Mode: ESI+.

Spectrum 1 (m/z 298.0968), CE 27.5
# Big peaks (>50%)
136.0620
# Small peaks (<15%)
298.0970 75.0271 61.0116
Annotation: Level 2: 5'-methylthioadenosine | C11H15N5O3S | [M+H]+ | CSCC1OC(n2cnc3c(N)ncnc32)C(O)C1O. Class: Nucleosides, nucleotides, and analogues > 5-deoxyribonucleosides.
Peak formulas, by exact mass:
  61.0116: C2H5S+
  75.0271: C3H7S+
  136.0620: C5H6N5+ protonated adenine
  298.0970: C11H16N5O3S+ (precursor)

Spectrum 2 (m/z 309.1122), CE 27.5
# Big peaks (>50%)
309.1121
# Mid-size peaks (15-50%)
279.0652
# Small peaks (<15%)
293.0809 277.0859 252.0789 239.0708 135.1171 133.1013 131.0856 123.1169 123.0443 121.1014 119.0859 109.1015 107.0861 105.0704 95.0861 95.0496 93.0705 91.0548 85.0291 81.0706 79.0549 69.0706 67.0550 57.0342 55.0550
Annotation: Ion C19H17O4+, likely [M+H]+ of C19H16O4; structure open. Estimated probability 0.94.
Peak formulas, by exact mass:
  67.0550: C5H7+
  69.0706: C5H9+
  79.0549: C6H7+
  81.0706: C6H9+
  91.0548: C7H7+
  93.0705: C7H9+
  95.0861: C7H11+
  107.0861: C8H11+
  119.0859: C9H11+
  239.0708: C15H11O3+
  279.0652: C17H11O4+
  293.0809: C18H13O4+
  309.1121: C19H17O4+ (precursor)

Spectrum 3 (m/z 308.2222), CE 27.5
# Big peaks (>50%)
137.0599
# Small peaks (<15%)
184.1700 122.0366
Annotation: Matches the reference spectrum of Dihydrocapsaicin. Formula C18H29NO3, ion [M+H]+, structure O=C(CCCCCCC(C)C)NCc1ccc(O)c(OC)c1. Could also be n-vanillyldecanamide (CCCCCCCCCC(=O)NCc1ccc(O)c(OC)c1). Belongs to Benzenoids / Phenols.
Peak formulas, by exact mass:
  137.0599: C8H9O2+
  184.1700: C11H22NO+

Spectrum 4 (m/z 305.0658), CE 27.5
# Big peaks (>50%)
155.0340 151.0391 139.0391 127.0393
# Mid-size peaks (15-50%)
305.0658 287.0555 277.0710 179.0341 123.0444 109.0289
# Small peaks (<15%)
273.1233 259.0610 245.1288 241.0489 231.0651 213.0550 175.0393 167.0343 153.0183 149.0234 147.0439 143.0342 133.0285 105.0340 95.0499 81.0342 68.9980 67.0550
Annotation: The ion is C15H13O7+. Estimated probability 1.00.
Peak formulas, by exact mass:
  68.9980: C3HO2+
  81.0342: C5H5O+
  95.0499: C6H7O+
  109.0289: C6H5O2+
  123.0444: C7H7O2+
  127.0393: C6H7O3+
  133.0285: C8H5O2+
  139.0391: C7H7O3+
  147.0439: C9H7O2+
  151.0391: C8H7O3+
  153.0183: C7H5O4+
  155.0340: C7H7O4+
  167.0343: C8H7O4+
  175.0393: C10H7O3+
  179.0341: C9H7O4+
  213.0550: C13H9O3+
  259.0610: C14H11O5+
  277.0710: C14H13O6+
  287.0555: C15H11O6+
  305.0658: C15H13O7+ (precursor)

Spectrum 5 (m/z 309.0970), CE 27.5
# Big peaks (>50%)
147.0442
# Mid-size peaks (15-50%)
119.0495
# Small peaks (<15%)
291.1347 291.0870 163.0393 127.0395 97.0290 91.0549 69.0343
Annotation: The ion is C15H17O7+. Class: Cinnamic acids and derivatives. Estimated probability 1.00.
Peak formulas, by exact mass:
  69.0343: C4H5O+
  91.0549: C7H7+
  119.0495: C8H7O+
  147.0442: C9H7O2+
  163.0393: C9H7O3+

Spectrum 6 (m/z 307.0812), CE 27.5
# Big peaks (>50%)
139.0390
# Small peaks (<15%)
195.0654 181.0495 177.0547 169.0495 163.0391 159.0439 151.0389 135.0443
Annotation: Neutral formula C15H14O7 ([M+H]+); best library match Epigallocatechin, SMILES c1c(O)cc2c(c1O)CC(O)C(c1cc(O)c(O)c(O)c1)O2. (Phenylpropanoids and polyketides / Flavonoids).
Peak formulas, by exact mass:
  135.0443: C8H7O2+
  139.0390: C7H7O3+
  151.0389: C8H7O3+
  159.0439: C10H7O2+
  163.0391: C9H7O3+
  169.0495: C8H9O4+
  177.0547: C10H9O3+
  181.0495: C9H9O4+ (*C1Oc2cc(O)cc(O)c2CC1O)
  195.0654: C10H11O4+

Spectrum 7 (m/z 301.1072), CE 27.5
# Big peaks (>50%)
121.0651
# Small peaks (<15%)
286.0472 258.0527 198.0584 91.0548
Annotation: The ion is C17H17O5+. Estimated probability 0.93.
Peak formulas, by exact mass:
  121.0651: C8H9O+

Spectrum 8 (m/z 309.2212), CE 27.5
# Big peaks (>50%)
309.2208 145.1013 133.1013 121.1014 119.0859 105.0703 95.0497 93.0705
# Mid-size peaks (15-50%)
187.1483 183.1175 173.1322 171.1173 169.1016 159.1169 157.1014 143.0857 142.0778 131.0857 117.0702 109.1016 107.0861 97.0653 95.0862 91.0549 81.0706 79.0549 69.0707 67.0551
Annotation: The ion is C22H29O+. Estimated probability 0.97.
Peak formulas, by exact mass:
  67.0551: C5H7+
  69.0707: C5H9+
  79.0549: C6H7+
  81.0706: C6H9+
  91.0549: C7H7+
  93.0705: C7H9+
  95.0497: C6H7O+
  95.0862: C7H11+
  97.0653: C6H9O+
  105.0703: C8H9+
  107.0861: C8H11+
  109.1016: C8H13+
  117.0702: C9H9+
  119.0859: C9H11+
  121.1014: C9H13+
  131.0857: C10H11+
  133.1013: C10H13+
  142.0778: C11H10+•
  143.0857: C11H11+
  145.1013: C11H13+
  157.1014: C12H13+
  159.1169: C12H15+
  169.1016: C13H13+
  171.1173: C13H15+
  173.1322: C13H17+
  183.1175: C14H15+
  187.1483: C14H19+
  309.2208: C22H29O+ (precursor)
Structure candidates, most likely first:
  19% CC(C=CC=C(C)C=CC1C(C)=CC(O)CC1(C)C)=CC=CC=O as [M+H-H2O]+
  11% CC(C=CC=C(C)C=CC=CC1=C(C)C=CCC1(C)C)=CC=O as [M+H]+
  4% 2,6,11,15-tetramethyloctadeca-2,4,6,8,10,12,14,16-octaenal, CC=CC(C)=CC=CC(C)=CC=CC=C(C)C=CC=C(C)C=O as [M+H]+
  66% something else

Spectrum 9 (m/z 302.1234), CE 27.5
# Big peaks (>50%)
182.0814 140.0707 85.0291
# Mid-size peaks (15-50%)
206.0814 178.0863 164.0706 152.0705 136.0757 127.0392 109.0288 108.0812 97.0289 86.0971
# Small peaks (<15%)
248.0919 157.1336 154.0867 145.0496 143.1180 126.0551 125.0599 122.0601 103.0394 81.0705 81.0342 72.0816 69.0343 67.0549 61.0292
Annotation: The ion is C13H20NO7+. Estimated probability 0.99.
Peak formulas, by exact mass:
  61.0292: C2H5O2+
  67.0549: C5H7+
  69.0343: C4H5O+
  72.0816: C4H10N+
  81.0342: C5H5O+
  81.0705: C6H9+
  85.0291: C4H5O2+
  86.0971: C5H12N+
  97.0289: C5H5O2+
  103.0394: C4H7O3+
  108.0812: C7H10N+
  109.0288: C6H5O2+
  122.0601: C7H8NO+
  125.0599: C7H9O2+
  126.0551: C6H8NO2+
  127.0392: C6H7O3+
  136.0757: C8H10NO+
  140.0707: C7H10NO2+
  145.0496: C6H9O4+
  152.0705: C8H10NO2+
  154.0867: C8H12NO2+
  164.0706: C9H10NO2+
  178.0863: C10H12NO2+
  182.0814: C9H12NO3+
  206.0814: C11H12NO3+
  248.0919: C13H14NO4+

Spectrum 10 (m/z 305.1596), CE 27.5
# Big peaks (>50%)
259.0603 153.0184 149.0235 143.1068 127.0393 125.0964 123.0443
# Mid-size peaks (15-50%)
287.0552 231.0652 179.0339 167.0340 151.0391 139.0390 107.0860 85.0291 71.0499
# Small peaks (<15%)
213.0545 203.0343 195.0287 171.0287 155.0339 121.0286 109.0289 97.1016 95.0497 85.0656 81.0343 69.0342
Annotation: The ion is C14H25O7+. Estimated probability 0.98.
Peak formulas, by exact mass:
  69.0342: C4H5O+
  71.0499: C4H7O+
  81.0343: C5H5O+
  85.0291: C4H5O2+
  85.0656: C5H9O+
  95.0497: C6H7O+
  97.1016: C7H13+
  107.0860: C8H11+
  109.0289: C6H5O2+
  121.0286: C7H5O2+
  123.0443: C7H7O2+
  125.0964: C8H13O+
  127.0393: C6H7O3+
  139.0390: C7H7O3+
  143.1068: C8H15O2+
  149.0235: C8H5O3+
  151.0391: C8H7O3+
  153.0184: C7H5O4+
  155.0339: C7H7O4+
  167.0340: C8H7O4+

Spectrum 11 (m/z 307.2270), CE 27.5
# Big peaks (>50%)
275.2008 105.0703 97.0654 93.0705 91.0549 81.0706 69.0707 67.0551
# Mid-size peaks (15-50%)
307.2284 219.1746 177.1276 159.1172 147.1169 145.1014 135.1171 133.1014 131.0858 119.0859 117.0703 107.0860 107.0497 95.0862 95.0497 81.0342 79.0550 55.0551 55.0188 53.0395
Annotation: The ion is C19H31O3+. Estimated probability 1.00.
Peak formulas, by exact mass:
  53.0395: C4H5+
  55.0188: C3H3O+
  55.0551: C4H7+
  67.0551: C5H7+
  69.0707: C5H9+
  79.0550: C6H7+
  81.0342: C5H5O+
  81.0706: C6H9+
  91.0549: C7H7+
  93.0705: C7H9+
  95.0497: C6H7O+
  95.0862: C7H11+
  97.0654: C6H9O+
  105.0703: C8H9+
  107.0497: C7H7O+
  107.0860: C8H11+
  117.0703: C9H9+
  119.0859: C9H11+
  131.0858: C10H11+
  133.1014: C10H13+
  135.1171: C10H15+
  145.1014: C11H13+
  147.1169: C11H15+
  159.1172: C12H15+
  177.1276: C12H17O+
  219.1746: C15H23O+
  275.2008: C18H27O2+
  307.2284: C19H31O3+ (precursor)
Structure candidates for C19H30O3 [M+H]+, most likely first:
  10% CCC=CCC1C(=O)C=CC1CCCCCCCC(=O)OC
  90% something else

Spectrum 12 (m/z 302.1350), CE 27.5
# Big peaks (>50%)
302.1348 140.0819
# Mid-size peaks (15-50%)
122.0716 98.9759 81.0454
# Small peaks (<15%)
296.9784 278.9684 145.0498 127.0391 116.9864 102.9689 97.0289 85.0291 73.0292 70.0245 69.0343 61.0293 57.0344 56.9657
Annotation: Ion C12H20N3O6+, likely [M+H]+ of C12H19N3O6; structure open. Class: Organooxygen compounds. Estimated probability 0.93.
Peak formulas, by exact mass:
  61.0293: C2H5O2+
  69.0343: C4H5O+
  81.0454: C4H5N2+
  85.0291: C4H5O2+
  97.0289: C5H5O2+
  122.0716: C6H8N3+
  127.0391: C6H7O3+
  140.0819: C6H10N3O+
  302.1348: C12H20N3O6+ (precursor)
Structure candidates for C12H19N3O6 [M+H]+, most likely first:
  16% Cc1ncc(COC2OC(CO)C(O)C(O)C2O)c(N)n1 (in silico)
  84% something else

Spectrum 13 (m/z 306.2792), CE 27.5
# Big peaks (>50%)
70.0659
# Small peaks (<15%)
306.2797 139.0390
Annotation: The ion is C20H36NO+. Estimated probability 0.98.
Peak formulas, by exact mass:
  70.0659: C4H8N+
  306.2797: C20H36NO+ (precursor)
Structure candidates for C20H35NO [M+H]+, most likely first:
  14% CC(CC(C)C1(C)C=CN(C)CC1)C1CCCCC12COC2
  4% CC(CC(C)C12CCN(CC1)CC2)C1CCCCC12COC2
  4% COC1CCCCC(C=CC(C)=N)C1CCC1CCCCC1
  78% something else

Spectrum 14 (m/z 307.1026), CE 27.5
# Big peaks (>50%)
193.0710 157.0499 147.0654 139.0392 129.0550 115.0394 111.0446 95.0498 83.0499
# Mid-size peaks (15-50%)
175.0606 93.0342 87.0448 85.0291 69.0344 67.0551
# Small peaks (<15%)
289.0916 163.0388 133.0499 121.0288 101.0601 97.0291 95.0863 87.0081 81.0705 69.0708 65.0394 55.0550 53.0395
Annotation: The ion is C12H19O9+. Class: Organooxygen compounds. Estimated probability 0.99.
Peak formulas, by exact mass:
  55.0550: C4H7+
  65.0394: C5H5+
  67.0551: C5H7+
  69.0344: C4H5O+
  81.0705: C6H9+
  83.0499: C5H7O+
  85.0291: C4H5O2+
  87.0448: C4H7O2+
  93.0342: C6H5O+
  95.0498: C6H7O+
  97.0291: C5H5O2+
  101.0601: C5H9O2+
  111.0446: C6H7O2+
  115.0394: C5H7O3+
  121.0288: C7H5O2+
  129.0550: C6H9O3+
  133.0499: C5H9O4+
  139.0392: C7H7O3+
  147.0654: C6H11O4+
  157.0499: C7H9O4+
  175.0606: C7H11O5+
  193.0710: C7H13O6+
  289.0916: C12H17O8+

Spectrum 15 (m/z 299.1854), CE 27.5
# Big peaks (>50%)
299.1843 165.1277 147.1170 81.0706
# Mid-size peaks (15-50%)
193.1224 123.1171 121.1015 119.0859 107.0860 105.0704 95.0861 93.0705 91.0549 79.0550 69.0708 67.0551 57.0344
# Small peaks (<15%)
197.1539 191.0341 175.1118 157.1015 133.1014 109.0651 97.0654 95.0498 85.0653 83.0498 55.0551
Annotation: The ion is C16H27O5+. Estimated probability 0.98.
Peak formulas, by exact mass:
  55.0551: C4H7+
  57.0344: C3H5O+
  67.0551: C5H7+
  69.0708: C5H9+
  79.0550: C6H7+
  81.0706: C6H9+
  83.0498: C5H7O+
  85.0653: C5H9O+
  91.0549: C7H7+
  93.0705: C7H9+
  95.0498: C6H7O+
  95.0861: C7H11+
  97.0654: C6H9O+
  105.0704: C8H9+
  107.0860: C8H11+
  109.0651: C7H9O+
  119.0859: C9H11+
  121.1015: C9H13+
  123.1171: C9H15+
  133.1014: C10H13+
  147.1170: C11H15+
  157.1015: C12H13+
  165.1277: C11H17O+
  193.1224: C12H17O2+
  197.1539: C12H21O2+
  299.1843: C16H27O5+ (precursor)

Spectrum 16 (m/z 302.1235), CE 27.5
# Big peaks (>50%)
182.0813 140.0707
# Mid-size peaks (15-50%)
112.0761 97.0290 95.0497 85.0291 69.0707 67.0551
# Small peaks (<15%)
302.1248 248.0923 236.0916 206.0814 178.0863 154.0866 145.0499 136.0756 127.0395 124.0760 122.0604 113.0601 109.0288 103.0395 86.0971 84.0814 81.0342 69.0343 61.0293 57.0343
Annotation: The ion is C13H20NO7+. Estimated probability 1.00.
Peak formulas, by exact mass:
  67.0551: C5H7+
  69.0343: C4H5O+
  69.0707: C5H9+
  81.0342: C5H5O+
  85.0291: C4H5O2+
  95.0497: C6H7O+
  97.0290: C5H5O2+
  109.0288: C6H5O2+
  112.0761: C6H10NO+
  127.0395: C6H7O3+
  140.0707: C7H10NO2+
  145.0499: C6H9O4+
  154.0866: C8H12NO2+
  182.0813: C9H12NO3+
  206.0814: C11H12NO3+
  248.0923: C13H14NO4+
  302.1248: C13H20NO7+ (precursor)

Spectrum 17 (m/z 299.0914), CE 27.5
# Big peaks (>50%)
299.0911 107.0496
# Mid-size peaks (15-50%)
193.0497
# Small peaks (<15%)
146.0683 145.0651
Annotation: Ion C17H15O5+, likely [M+H]+ of C17H14O5; structure open. Class: Benzopyrans. Estimated probability 1.00.
Peak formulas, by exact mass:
  107.0496: C7H7O+
  193.0497: C10H9O4+
  299.0911: C17H15O5+ (precursor)

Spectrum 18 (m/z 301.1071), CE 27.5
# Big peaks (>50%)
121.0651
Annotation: The ion is C17H17O5+. Estimated probability 0.93.
Peak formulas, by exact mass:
  121.0651: C8H9O+

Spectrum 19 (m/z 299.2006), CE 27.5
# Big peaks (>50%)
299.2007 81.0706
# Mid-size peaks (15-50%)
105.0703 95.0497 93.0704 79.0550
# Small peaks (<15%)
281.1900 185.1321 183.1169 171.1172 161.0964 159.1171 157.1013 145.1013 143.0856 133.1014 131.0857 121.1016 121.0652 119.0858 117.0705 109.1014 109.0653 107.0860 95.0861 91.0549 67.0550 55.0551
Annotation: The ion is C20H27O2+. Estimated probability 1.00.
Peak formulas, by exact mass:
  55.0551: C4H7+
  67.0550: C5H7+
  79.0550: C6H7+
  81.0706: C6H9+
  91.0549: C7H7+
  93.0704: C7H9+
  95.0497: C6H7O+
  95.0861: C7H11+
  105.0703: C8H9+
  107.0860: C8H11+
  109.0653: C7H9O+
  109.1014: C8H13+
  117.0705: C9H9+
  119.0858: C9H11+
  121.0652: C8H9O+
  121.1016: C9H13+
  131.0857: C10H11+
  133.1014: C10H13+
  143.0856: C11H11+
  145.1013: C11H13+
  157.1013: C12H13+
  159.1171: C12H15+
  161.0964: C11H13O+
  171.1172: C13H15+
  183.1169: C14H15+
  185.1321: C14H17+
  281.1900: C20H25O+
  299.2007: C20H27O2+ (precursor)

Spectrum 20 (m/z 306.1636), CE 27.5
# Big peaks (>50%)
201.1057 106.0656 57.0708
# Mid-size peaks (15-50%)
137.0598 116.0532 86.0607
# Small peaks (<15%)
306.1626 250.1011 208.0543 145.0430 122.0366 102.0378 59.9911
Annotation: Level 2: buprofezin | C16H23N3OS | [M+H]+ | CC(C)N1C(=O)N(c2ccccc2)CSC1=NC(C)(C)C.
Peak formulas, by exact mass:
  57.0708: C4H9+ (*C(C)(C)C)
  59.9911: CH2NS+
  86.0607: C4H8NO+
  102.0378: C4H8NS+
  106.0656: C7H8N+
  116.0532: C5H10NS+
  145.0430: C5H9N2OS+
  201.1057: C9H17N2OS+
  208.0543: C9H10N3OS+
  250.1011: C12H16N3OS+ (*N=C1SCN(c2ccccc2)C(=O)N1C(C)C)
  306.1626: C16H24N3OS+ (precursor)

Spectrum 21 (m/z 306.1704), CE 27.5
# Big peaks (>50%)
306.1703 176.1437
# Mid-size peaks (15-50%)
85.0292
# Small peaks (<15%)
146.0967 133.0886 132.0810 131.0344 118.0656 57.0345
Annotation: The ion is C17H24NO4+. Estimated probability 0.99.
Peak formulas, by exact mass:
  85.0292: C4H5O2+
  118.0656: C8H8N+
  132.0810: C9H10N+
  146.0967: C10H12N+
  176.1437: C12H18N+
  306.1703: C17H24NO4+ (precursor)

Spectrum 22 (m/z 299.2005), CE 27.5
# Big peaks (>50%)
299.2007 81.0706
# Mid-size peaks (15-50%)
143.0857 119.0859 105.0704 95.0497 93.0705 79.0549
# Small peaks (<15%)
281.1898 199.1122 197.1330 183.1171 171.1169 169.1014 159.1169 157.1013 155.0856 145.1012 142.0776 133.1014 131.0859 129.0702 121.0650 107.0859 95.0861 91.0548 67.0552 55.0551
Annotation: The ion is C20H27O2+. Estimated probability 1.00.
Peak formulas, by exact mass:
  55.0551: C4H7+
  67.0552: C5H7+
  79.0549: C6H7+
  81.0706: C6H9+
  91.0548: C7H7+
  93.0705: C7H9+
  95.0497: C6H7O+
  95.0861: C7H11+
  105.0704: C8H9+
  107.0859: C8H11+
  119.0859: C9H11+
  121.0650: C8H9O+
  129.0702: C10H9+
  131.0859: C10H11+
  133.1014: C10H13+
  143.0857: C11H11+
  145.1012: C11H13+
  155.0856: C12H11+
  157.1013: C12H13+
  159.1169: C12H15+
  169.1014: C13H13+
  171.1169: C13H15+
  183.1171: C14H15+
  197.1330: C15H17+
  199.1122: C14H15O+
  281.1898: C20H25O+
  299.2007: C20H27O2+ (precursor)

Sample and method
Species named by the depositors: Biancaea decapetala
Instrument: Q Exactive
Study: Reference metabolome of Biancaea decapetala, several tissues, redundant spectra removed
